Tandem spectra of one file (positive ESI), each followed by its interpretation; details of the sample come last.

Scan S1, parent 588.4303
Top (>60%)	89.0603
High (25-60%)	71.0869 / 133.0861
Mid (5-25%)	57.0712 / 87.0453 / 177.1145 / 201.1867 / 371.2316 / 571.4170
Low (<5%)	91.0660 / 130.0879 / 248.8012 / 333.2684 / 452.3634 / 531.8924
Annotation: Likely formula C28H58O11 ([M+NH4]+, ion C28H62NO11+). Likely class: Organooxygen compounds. tR 11.6 min.
Peaks:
371.2316 C16H35O9+
201.1867 C12H25O2+
177.1145 C8H17O4+
133.0861 C6H13O3+
89.0603 C4H9O2+
87.0453 C4H7O2+
71.0869 C5H11+
57.0712 C4H9+
Candidates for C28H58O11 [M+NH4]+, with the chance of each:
0.50 CCCCCCCCOCCOCCOCCOCCOCCOCCOCCOCCOCCOCCO
0.06 CCCCC(CC)COCCOCCOCCOCCOCCOCCOCCOCCOCCOCCO
0.44 other

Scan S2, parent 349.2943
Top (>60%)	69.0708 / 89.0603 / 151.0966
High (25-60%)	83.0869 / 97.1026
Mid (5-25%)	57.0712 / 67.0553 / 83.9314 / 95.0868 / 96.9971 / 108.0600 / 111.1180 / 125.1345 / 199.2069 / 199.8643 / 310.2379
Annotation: Likely formula C19H40O5 ([M+H]+, ion C19H41O5+). tR 11.7 min.
Peaks:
199.2069 C13H27O+
151.0966 C6H15O4+
125.1345 C9H17+
111.1180 C8H15+
97.1026 C7H13+
95.0868 C7H11+
83.0869 C6H11+
69.0708 C5H9+
67.0553 C5H7+
57.0712 C4H9+

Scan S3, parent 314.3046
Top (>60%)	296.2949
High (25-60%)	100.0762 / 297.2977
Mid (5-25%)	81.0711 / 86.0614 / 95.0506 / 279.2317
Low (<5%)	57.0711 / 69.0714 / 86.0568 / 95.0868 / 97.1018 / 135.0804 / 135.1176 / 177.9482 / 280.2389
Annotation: Likely formula C19H39NO2 ([M+H]+, ion C19H40NO2+). tR 11.7 min.
Peaks:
296.2949 C19H38NO+ loss of H2O
100.0762 C5H10NO+
95.0868 C7H11+
95.0506 C6H7O+
86.0614 C4H8NO+
81.0711 C6H9+
57.0711 C4H9+

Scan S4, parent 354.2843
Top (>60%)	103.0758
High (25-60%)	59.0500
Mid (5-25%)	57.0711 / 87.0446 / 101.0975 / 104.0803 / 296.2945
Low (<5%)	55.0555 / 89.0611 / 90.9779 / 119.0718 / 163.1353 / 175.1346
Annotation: Likely formula C17H36O6 ([M+NH4]+, ion C17H40NO6+). Likely class: Organooxygen compounds. tR 11.7 min.
Peaks:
119.0718 C5H11O3+
103.0758 C5H11O2+
101.0975 C6H13O+
89.0611 C4H9O2+
87.0446 C4H7O2+
59.0500 C3H7O+
57.0711 C4H9+
Candidates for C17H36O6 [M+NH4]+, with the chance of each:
0.42 CCCCOCCOCCOCOCCOCCOCCCC
0.58 other

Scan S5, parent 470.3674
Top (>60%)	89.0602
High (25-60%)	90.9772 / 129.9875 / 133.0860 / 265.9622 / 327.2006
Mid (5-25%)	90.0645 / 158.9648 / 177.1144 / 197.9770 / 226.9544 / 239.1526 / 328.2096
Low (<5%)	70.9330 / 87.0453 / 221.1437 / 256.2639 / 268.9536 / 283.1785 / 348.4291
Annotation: Likely formula C23H48O8 ([M+NH4]+, ion C23H52NO8+). Likely class: Organooxygen compounds. tR 11.8 min.
Peaks:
327.2006 C14H31O8+
177.1144 C8H17O4+
133.0860 C6H13O3+
89.0602 C4H9O2+
Candidates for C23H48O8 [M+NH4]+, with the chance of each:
0.08 CCCCCCCCCOCCOCCOCCOCCOCCOCCOCCO
0.05 CCCCCCCC(C)OCCOCCOCCOCCOCCOCCOCCO (in silico)
0.87 other

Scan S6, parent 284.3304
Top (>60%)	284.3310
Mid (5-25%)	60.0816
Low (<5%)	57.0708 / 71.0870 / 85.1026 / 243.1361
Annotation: Likely formula C19H42N ([M]+, ion C19H42N+). Likely class: Organonitrogen compounds. tR 11.8 min.
Peaks:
284.3310 precursor
85.1026 C6H13+
71.0870 C5H11+
60.0816 C3H10N+
57.0708 C4H9+
Candidates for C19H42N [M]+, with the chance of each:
0.18 cetrimonium, CCCCCCCCCCCCCCCC[N+](C)(C)C
0.82 other

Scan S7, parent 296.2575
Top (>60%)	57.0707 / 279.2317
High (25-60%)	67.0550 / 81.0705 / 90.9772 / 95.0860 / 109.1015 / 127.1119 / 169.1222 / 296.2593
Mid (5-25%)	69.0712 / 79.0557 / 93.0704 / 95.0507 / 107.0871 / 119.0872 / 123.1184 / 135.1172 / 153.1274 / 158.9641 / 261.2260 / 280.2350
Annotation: Ion formula C18H34NO2+; adduct and structure open. tR 11.8 min.
Peaks:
296.2593 precursor
279.2317 C18H31O2+ loss of NH3
169.1222 C10H17O2+
153.1274 C10H17O+
135.1172 C10H15+
127.1119 C8H15O+
123.1184 C9H15+
119.0872 C9H11+
109.1015 C8H13+
107.0871 C8H11+
95.0860 C7H11+
95.0507 C6H7O+
93.0704 C7H9+
81.0705 C6H9+
79.0557 C6H7+
69.0712 C5H9+
67.0550 C5H7+
57.0707 C4H9+

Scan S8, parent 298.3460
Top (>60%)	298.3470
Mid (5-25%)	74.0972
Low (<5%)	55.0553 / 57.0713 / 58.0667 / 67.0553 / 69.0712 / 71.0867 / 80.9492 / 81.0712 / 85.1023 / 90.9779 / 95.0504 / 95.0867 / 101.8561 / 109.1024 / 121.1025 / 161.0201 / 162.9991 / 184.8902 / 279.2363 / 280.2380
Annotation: Ion formula C20H44N+; adduct and structure open. Likely class: Organonitrogen compounds. tR 11.8 min.
Peaks:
298.3470 precursor
85.1023 C6H13+
74.0972 C4H12N+
71.0867 C5H11+
69.0712 C5H9+
58.0667 C3H8N+
57.0713 C4H9+
55.0553 C4H7+

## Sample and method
Study organism: Law enforcement seizures, Powder
This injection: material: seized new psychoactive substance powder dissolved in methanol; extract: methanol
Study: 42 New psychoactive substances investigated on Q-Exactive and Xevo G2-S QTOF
